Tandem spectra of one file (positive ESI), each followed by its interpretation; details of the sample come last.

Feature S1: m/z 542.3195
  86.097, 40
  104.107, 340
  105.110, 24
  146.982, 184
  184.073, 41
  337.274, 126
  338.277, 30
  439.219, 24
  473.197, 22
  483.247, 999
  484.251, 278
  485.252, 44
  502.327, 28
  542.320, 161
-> Ion C26H50NNaO7P+, likely [M+Na]+ of C26H50NO7P; structure open. Confidence 0.99. tR 6.4 min.
Peak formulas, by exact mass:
- 483.247: C23H41NaO7P+ (C3H9N lost)
- 146.982: C2H5NaO4P+
- 104.107: C5H14NO+

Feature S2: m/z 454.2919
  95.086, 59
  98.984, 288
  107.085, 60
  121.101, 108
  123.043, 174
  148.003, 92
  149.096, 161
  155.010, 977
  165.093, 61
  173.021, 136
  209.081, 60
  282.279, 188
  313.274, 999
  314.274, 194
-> lysophosphatidylethanolamine; LPE 16:0; C21H44NO7P; [M+H]+. tR 6.5 min.
Peak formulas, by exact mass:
- 313.274: C19H37O3+
- 282.279: C18H36NO+
- 209.081: C11H13O4+
- 173.021: C3H10O6P+
- 155.010: C3H8O5P+
- 149.096: C10H13O+
- 123.043: C7H7O2+
- 121.101: C9H13+
- 107.085: C8H11+
- 98.984: H4O4P+
- 95.086: C7H11+

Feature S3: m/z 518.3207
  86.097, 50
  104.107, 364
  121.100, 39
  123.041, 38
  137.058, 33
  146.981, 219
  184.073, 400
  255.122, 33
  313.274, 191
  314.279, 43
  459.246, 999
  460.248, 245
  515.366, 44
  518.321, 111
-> Level 3: C24H50NO7P | [M+Na]+ | LPC 16:0 or isomer. tR 6.7 min.
Peak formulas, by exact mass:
- 518.321: C24H50NNaO7P+ precursor
- 459.246: C21H41NaO7P+ (C3H9N lost)
- 313.274: C19H37O3+
- 146.981: C2H5NaO4P+
- 104.107: C5H14NO+
- 86.097: C5H12N+

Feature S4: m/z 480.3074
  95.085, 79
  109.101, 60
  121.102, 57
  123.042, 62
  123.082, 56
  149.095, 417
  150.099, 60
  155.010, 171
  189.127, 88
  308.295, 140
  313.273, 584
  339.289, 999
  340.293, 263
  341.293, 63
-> Fragments are those of a lysophosphatidylethanolamine. Mass fits LPE 18:1, C23H46NO7P, as [M+H]+. The chain is known only by its carbons and double bonds. tR 6.7 min.
Peak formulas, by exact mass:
- 339.289: C21H39O3+
- 313.273: C19H37O3+
- 308.295: C20H38NO+
- 189.127: C13H17O+
- 155.010: C3H8O5P+
- 149.095: C10H13O+
- 121.102: C9H13+
- 109.101: C8H13+
- 95.085: C7H11+

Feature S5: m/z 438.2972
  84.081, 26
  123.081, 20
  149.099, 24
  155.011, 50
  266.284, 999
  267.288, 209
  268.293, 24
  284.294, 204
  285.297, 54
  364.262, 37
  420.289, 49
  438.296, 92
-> [M+H]+ of C21H44NO6P. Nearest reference: LPE O-16:1; the fit is partial. tR 6.7 min.
Peak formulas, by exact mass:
- 438.296: C21H45NO6P+ precursor
- 420.289: C21H43NO5P+ (H2O lost)
- 364.262: C18H39NO4P+ (C3H6O2 lost)
- 284.294: C18H38NO+
- 266.284: C18H36N+
- 155.011: C3H8O5P+
- 84.081: C5H10N+

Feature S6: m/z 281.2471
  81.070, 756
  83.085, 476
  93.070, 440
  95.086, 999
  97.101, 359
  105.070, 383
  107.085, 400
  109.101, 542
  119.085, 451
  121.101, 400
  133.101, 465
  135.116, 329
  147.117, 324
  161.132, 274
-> Composition C18H33O2+; not identified further. Confidence 1.00. tR 6.7 min.
Peak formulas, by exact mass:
- 147.117: C11H15+
- 135.116: C10H15+
- 133.101: C10H13+
- 121.101: C9H13+
- 119.085: C9H11+
- 109.101: C8H13+
- 107.085: C8H11+
- 105.070: C8H9+
- 97.101: C7H13+
- 95.086: C7H11+
- 93.070: C7H9+
- 83.085: C6H11+
- 81.070: C6H9+

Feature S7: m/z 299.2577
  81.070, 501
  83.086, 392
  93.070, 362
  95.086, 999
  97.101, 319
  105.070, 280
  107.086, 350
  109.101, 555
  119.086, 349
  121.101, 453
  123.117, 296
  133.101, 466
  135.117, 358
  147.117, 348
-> Composition C18H35O3+; not identified further. Confidence 1.00. tR 6.7 min.
Peak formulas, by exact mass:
- 147.117: C11H15+
- 135.117: C10H15+
- 133.101: C10H13+
- 123.117: C9H15+
- 121.101: C9H13+
- 119.086: C9H11+
- 109.101: C8H13+
- 107.086: C8H11+
- 105.070: C8H9+
- 97.101: C7H13+
- 95.086: C7H11+
- 93.070: C7H9+
- 83.086: C6H11+
- 81.070: C6H9+

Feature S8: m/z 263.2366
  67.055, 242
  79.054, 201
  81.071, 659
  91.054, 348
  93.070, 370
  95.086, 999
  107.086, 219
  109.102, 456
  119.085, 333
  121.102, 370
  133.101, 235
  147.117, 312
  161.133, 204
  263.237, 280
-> Composition C18H31O+; not identified further. Confidence 1.00. tR 6.7 min.
Peak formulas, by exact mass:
- 263.237: C18H31O+ precursor
- 161.133: C12H17+
- 147.117: C11H15+
- 133.101: C10H13+
- 121.102: C9H13+
- 119.085: C9H11+
- 109.102: C8H13+
- 107.086: C8H11+
- 95.086: C7H11+
- 93.070: C7H9+
- 91.054: C7H7+
- 81.071: C6H9+
- 79.054: C6H7+
- 67.055: C5H7+

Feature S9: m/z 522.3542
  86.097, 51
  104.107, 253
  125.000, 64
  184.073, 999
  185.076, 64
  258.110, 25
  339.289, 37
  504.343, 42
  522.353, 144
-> Fragments are those of a lysophosphatidylcholine. Mass fits LPC 18:1, C26H52NO7P, as [M+H]+. tR 6.8 min.
Peak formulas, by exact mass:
- 522.353: C26H53NO7P+ precursor
- 504.343: C26H51NO6P+ (H2O lost)
- 184.073: C5H15NO4P+
- 125.000: C2H6O4P+
- 104.107: C5H14NO+
- 86.097: C5H12N+

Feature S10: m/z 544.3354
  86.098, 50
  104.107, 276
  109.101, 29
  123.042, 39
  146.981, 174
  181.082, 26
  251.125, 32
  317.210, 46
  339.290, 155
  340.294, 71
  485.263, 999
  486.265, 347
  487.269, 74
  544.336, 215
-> Ion C26H52NNaO7P+, likely [M+Na]+ of C26H52NO7P; structure open. Confidence 0.96. tR 6.8 min.
Peak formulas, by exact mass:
- 544.336: C26H52NNaO7P+ precursor
- 485.263: C23H43NaO7P+ (C3H9N lost)
- 146.981: C2H5NaO4P+
- 104.107: C5H14NO+
- 86.098: C5H12N+

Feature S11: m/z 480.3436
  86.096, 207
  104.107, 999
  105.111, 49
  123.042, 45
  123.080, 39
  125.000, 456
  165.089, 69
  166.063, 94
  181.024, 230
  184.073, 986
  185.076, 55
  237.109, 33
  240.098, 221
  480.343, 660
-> Composition C24H51NO6P+; not identified further. Class: Glycerophospholipids. Confidence 1.00. tR 6.8 min.
Peak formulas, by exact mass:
- 480.343: C24H51NO6P+ precursor
- 240.098: C8H19NO5P+
- 184.073: C5H15NO4P+
- 166.063: C5H13NO3P+
- 125.000: C2H6O4P+
- 104.107: C5H14NO+
- 86.096: C5H12N+

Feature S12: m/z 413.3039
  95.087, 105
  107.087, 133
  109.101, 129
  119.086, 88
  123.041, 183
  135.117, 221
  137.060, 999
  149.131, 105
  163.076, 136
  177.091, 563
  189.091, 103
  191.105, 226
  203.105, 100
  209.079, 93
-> Composition C27H41O3+; not identified further. Class: Prenol lipids. Confidence 1.00. tR 6.9 min.
Candidates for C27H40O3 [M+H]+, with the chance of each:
- CC(=CCCC1(C)CCc2cc(O)cc(C)c2O1)CCC=C(C)CCC(=O)C(C)C: 18%
- CC(=CCCC1(C)CCc2cc(O)cc(C)c2O1)CCCC(C)C(=O)C=CC(C)C: 9%
- CC(C)=CC(O)CC(C)=CCCC(C)=CCCC1(C)CCc2cc(O)cc(C)c2O1: 6%
- CC(=CCCC1(C)CCc2cc(O)cc(C)c2O1)CCC=C(C)CCC1OC1(C)C: 5%
- CC(=CCCC(C)=CCCC(C)=CCCC1(C)CCc2cc(O)cc(C)c2O1)CO: 3%
- not listed: 59%
Peak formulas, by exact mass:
- 189.091: C12H13O2+
- 177.091: C11H13O2+
- 163.076: C10H11O2+
- 149.131: C11H17+
- 137.060: C8H9O2+
- 135.117: C10H15+
- 119.086: C9H11+
- 109.101: C8H13+
- 107.087: C8H11+
- 95.087: C7H11+

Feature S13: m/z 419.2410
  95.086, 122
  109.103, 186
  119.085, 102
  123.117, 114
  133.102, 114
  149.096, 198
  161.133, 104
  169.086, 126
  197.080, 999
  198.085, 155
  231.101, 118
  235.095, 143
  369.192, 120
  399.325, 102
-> Composition C24H35O6+; not identified further. Class: Prenol lipids. Confidence 0.99. tR 6.9 min.
Peak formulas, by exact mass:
- 231.101: C14H15O3+
- 197.080: C10H13O4+
- 169.086: C9H13O3+
- 161.133: C12H17+
- 149.096: C10H13O+
- 133.102: C10H13+
- 123.117: C9H15+
- 119.085: C9H11+
- 109.103: C8H13+
- 95.086: C7H11+

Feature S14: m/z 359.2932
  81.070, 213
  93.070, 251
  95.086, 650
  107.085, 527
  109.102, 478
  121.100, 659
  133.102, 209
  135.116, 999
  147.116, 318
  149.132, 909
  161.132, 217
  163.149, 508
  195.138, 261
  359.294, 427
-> Composition C24H39O2+; not identified further. Confidence 1.00. tR 7.0 min.
Peak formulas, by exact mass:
- 359.294: C24H39O2+ precursor
- 195.138: C12H19O2+
- 163.149: C12H19+
- 161.132: C12H17+
- 149.132: C11H17+
- 147.116: C11H15+
- 135.116: C10H15+
- 133.102: C10H13+
- 121.100: C9H13+
- 109.102: C8H13+
- 107.085: C8H11+
- 95.086: C7H11+
- 93.070: C7H9+
- 81.070: C6H9+

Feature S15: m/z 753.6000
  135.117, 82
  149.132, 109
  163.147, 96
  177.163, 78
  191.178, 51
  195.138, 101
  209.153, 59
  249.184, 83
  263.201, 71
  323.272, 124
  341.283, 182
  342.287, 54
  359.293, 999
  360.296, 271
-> Composition C48H81O6+; not identified further. Class: Steroids and steroid derivatives. Confidence 1.00. tR 7.0 min.
Peak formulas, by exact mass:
- 359.293: C24H39O2+
- 341.283: C24H37O+
- 323.272: C24H35+
- 263.201: C17H27O2+
- 249.184: C16H25O2+
- 209.153: C13H21O2+
- 195.138: C12H19O2+
- 177.163: C13H21+
- 163.147: C12H19+
- 149.132: C11H17+
- 135.117: C10H15+

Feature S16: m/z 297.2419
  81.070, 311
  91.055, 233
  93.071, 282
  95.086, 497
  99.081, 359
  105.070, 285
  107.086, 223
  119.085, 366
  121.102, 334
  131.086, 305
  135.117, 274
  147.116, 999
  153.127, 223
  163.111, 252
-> Composition C18H33O3+; not identified further. Confidence 1.00. tR 7.0 min.
Peak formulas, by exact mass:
- 163.111: C11H15O+
- 153.127: C10H17O+
- 147.116: C11H15+
- 135.117: C10H15+
- 131.086: C10H11+
- 121.102: C9H13+
- 119.085: C9H11+
- 107.086: C8H11+
- 105.070: C8H9+
- 99.081: C6H11O+
- 95.086: C7H11+
- 93.071: C7H9+
- 91.055: C7H7+
- 81.070: C6H9+

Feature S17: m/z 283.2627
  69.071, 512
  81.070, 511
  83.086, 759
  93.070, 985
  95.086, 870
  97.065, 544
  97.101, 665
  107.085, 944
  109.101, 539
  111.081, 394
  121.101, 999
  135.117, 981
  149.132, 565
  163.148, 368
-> Ion C18H35O2+, likely [M+H]+ of C18H34O2; structure open. Confidence 0.86. tR 7.2 min.
Peak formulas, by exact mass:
- 149.132: C11H17+
- 135.117: C10H15+
- 121.101: C9H13+
- 111.081: C7H11O+
- 109.101: C8H13+
- 107.085: C8H11+
- 97.101: C7H13+
- 97.065: C6H9O+
- 95.086: C7H11+
- 93.070: C7H9+
- 83.086: C6H11+
- 81.070: C6H9+
- 69.071: C5H9+

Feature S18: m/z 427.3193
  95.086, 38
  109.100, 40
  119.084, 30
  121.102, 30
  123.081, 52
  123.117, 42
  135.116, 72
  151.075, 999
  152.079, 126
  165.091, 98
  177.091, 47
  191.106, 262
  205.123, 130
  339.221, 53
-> Ion formula probably C28H43O3+. Class: Prenol lipids. Confidence 0.82. tR 7.2 min.
Candidates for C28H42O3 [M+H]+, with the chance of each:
- 13'-Hydroxy-gamma-tocotrienol, CC(=CCCC(C)=CCCC(C)=CCCC1(C)CCc2cc(O)c(C)c(C)c2O1)CO: 30%
- not listed: 70%
Peak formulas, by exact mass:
- 205.123: C13H17O2+
- 191.106: C12H15O2+
- 177.091: C11H13O2+
- 165.091: C10H13O2+
- 151.075: C9H11O2+
- 135.116: C10H15+
- 123.117: C9H15+
- 123.081: C8H11O+

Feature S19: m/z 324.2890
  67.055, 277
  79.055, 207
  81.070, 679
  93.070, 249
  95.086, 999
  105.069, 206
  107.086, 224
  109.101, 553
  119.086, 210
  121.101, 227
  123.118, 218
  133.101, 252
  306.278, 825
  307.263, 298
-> Composition C20H38NO2+; not identified further. Confidence 1.00. tR 7.2 min.
Peak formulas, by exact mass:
- 307.263: C20H35O2+ (NH3 lost)
- 306.278: C20H36NO+ (H2O lost)
- 133.101: C10H13+
- 123.118: C9H15+
- 121.101: C9H13+
- 119.086: C9H11+
- 109.101: C8H13+
- 107.086: C8H11+
- 105.069: C8H9+
- 95.086: C7H11+
- 93.070: C7H9+
- 81.070: C6H9+
- 79.055: C6H7+
- 67.055: C5H7+

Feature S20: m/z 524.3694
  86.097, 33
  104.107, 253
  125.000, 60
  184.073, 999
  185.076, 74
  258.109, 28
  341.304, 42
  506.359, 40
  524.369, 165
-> Lipid: LPC 18:0 (C26H54NO7P, [M+H]+). tR 7.3 min.
Peak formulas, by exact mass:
- 524.369: C26H55NO7P+ precursor
- 341.304: C21H41O3+
- 184.073: C5H15NO4P+
- 125.000: C2H6O4P+
- 104.107: C5H14NO+

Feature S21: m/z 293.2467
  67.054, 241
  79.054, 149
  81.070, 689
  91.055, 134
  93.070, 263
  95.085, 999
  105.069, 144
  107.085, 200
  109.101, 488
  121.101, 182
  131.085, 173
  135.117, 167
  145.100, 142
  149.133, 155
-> Ion C19H33O2+, likely [M+H]+ of C19H32O2; structure open. Confidence 0.91. tR 7.5 min.
Peak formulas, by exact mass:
- 149.133: C11H17+
- 135.117: C10H15+
- 131.085: C10H11+
- 121.101: C9H13+
- 109.101: C8H13+
- 107.085: C8H11+
- 105.069: C8H9+
- 95.085: C7H11+
- 93.070: C7H9+
- 91.055: C7H7+
- 81.070: C6H9+
- 79.054: C6H7+
- 67.054: C5H7+

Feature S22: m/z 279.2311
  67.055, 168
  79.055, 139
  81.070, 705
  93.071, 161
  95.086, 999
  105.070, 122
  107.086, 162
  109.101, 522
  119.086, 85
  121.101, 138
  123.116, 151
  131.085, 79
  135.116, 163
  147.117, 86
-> C18H30O2, seen as [M+H]+: FA 18:3. The chain is known only by its carbons and double bonds. tR 7.6 min.
Peak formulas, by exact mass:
- 147.117: C11H15+
- 135.116: C10H15+
- 131.085: C10H11+
- 123.116: C9H15+
- 121.101: C9H13+
- 119.086: C9H11+
- 109.101: C8H13+
- 107.086: C8H11+
- 105.070: C8H9+
- 95.086: C7H11+
- 93.071: C7H9+
- 81.070: C6H9+
- 79.055: C6H7+
- 67.055: C5H7+

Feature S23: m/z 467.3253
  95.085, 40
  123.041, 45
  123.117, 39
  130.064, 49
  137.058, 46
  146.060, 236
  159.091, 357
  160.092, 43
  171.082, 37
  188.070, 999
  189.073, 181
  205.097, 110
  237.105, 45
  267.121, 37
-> C29H42N2O3, [M+H]+: FA 18:2 amide of tryptophan or an isomer (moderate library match). tR 7.8 min.
Peak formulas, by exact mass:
- 205.097: C11H13N2O2+
- 188.070: C11H10NO2+
- 159.091: C10H11N2+
- 146.060: C9H8NO+
- 95.085: C7H11+

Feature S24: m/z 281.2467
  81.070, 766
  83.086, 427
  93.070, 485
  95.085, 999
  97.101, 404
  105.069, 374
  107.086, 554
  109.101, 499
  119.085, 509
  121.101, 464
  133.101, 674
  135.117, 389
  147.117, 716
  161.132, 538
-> Composition C18H33O2+; not identified further. Confidence 1.00. tR 8.0 min.
Peak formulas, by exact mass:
- 147.117: C11H15+
- 135.117: C10H15+
- 133.101: C10H13+
- 121.101: C9H13+
- 119.085: C9H11+
- 109.101: C8H13+
- 107.086: C8H11+
- 105.069: C8H9+
- 97.101: C7H13+
- 95.085: C7H11+
- 93.070: C7H9+
- 83.086: C6H11+
- 81.070: C6H9+

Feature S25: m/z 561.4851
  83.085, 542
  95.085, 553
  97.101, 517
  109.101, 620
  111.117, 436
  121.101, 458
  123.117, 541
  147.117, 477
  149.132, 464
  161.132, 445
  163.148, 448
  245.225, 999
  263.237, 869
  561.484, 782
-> Composition C36H65O4+; not identified further. Class: Fatty Acyls. Confidence 1.00. tR 8.0 min.
Peak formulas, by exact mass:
- 561.484: C36H65O4+ precursor
- 263.237: C18H31O+
- 245.225: C18H29+
- 163.148: C12H19+
- 161.132: C12H17+
- 149.132: C11H17+
- 147.117: C11H15+
- 123.117: C9H15+
- 121.101: C9H13+
- 111.117: C8H15+
- 109.101: C8H13+
- 97.101: C7H13+
- 95.085: C7H11+
- 83.085: C6H11+

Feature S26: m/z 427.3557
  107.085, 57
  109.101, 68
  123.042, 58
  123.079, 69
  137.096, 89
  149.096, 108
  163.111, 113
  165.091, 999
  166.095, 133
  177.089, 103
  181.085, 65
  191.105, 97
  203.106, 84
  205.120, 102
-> Composition C29H47O2+; not identified further. Class: Prenol lipids. Confidence 0.94. tR 8.2 min.
Candidates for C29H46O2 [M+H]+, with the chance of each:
- CC(C)=CCCC(C)=CCCC(C)CCCC1(C)CCc2c(C)c(O)c(C)c(C)c2O1: 48%
- not listed: 52%
Peak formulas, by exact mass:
- 203.106: C13H15O2+
- 165.091: C10H13O2+
- 163.111: C11H15O+
- 149.096: C10H13O+
- 137.096: C9H13O+
- 123.079: C8H11O+
- 109.101: C8H13+
- 107.085: C8H11+

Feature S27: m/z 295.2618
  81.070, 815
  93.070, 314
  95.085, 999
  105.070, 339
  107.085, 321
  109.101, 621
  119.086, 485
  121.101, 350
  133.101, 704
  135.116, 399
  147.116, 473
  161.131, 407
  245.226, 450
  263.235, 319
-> Composition C19H35O2+; not identified further. Confidence 1.00. tR 8.9 min.
Peak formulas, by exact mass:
- 245.226: C18H29+ (CH6O2 lost)
- 147.116: C11H15+
- 135.116: C10H15+
- 133.101: C10H13+
- 121.101: C9H13+
- 119.086: C9H11+
- 109.101: C8H13+
- 107.085: C8H11+
- 105.070: C8H9+
- 95.085: C7H11+
- 93.070: C7H9+
- 81.070: C6H9+

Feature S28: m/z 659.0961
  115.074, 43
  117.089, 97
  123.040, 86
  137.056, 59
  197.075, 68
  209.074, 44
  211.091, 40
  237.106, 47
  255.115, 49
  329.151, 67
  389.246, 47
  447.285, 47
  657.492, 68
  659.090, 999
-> Unknown. tR 9.4 min.

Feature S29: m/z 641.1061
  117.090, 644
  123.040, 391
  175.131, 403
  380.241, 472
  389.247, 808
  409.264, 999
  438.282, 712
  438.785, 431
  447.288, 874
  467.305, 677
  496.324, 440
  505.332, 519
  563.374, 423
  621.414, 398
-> Not annotated. tR 10.4 min.

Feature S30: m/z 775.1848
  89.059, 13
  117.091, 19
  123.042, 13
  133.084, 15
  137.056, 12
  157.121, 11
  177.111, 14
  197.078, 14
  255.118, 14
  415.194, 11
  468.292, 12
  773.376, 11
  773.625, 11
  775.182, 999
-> No annotation. tR 10.5 min.

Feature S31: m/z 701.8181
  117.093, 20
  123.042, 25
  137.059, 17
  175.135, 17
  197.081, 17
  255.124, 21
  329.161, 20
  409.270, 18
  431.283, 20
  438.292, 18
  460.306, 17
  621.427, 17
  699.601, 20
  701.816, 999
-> Unassigned. tR 10.7 min.

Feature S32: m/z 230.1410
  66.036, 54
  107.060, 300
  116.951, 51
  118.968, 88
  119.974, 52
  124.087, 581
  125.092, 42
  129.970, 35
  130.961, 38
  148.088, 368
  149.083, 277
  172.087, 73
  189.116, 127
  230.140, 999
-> Composition C12H16N5+; not identified further. Confidence 1.00. tR 12.2 min.
Peak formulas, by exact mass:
- 230.140: C12H16N5+ precursor
- 172.087: C10H10N3+ (C2H6N2 lost)
- 149.083: C7H9N4+ (C5H7N lost)
- 148.088: C8H10N3+ (C4H6N2 lost)
- 124.087: C6H10N3+
- 107.060: C6H7N2+

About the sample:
Organism or sample type: Mus musculus
Mass spectrometer: maXis
Preparation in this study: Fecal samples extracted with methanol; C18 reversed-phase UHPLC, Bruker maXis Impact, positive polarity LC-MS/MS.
Material: feces
Extract: methanol
Method: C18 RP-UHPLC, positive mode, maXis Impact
Dataset: SEED Mouse Fecal
Tags: mouse, fecal, SEED
MassIVE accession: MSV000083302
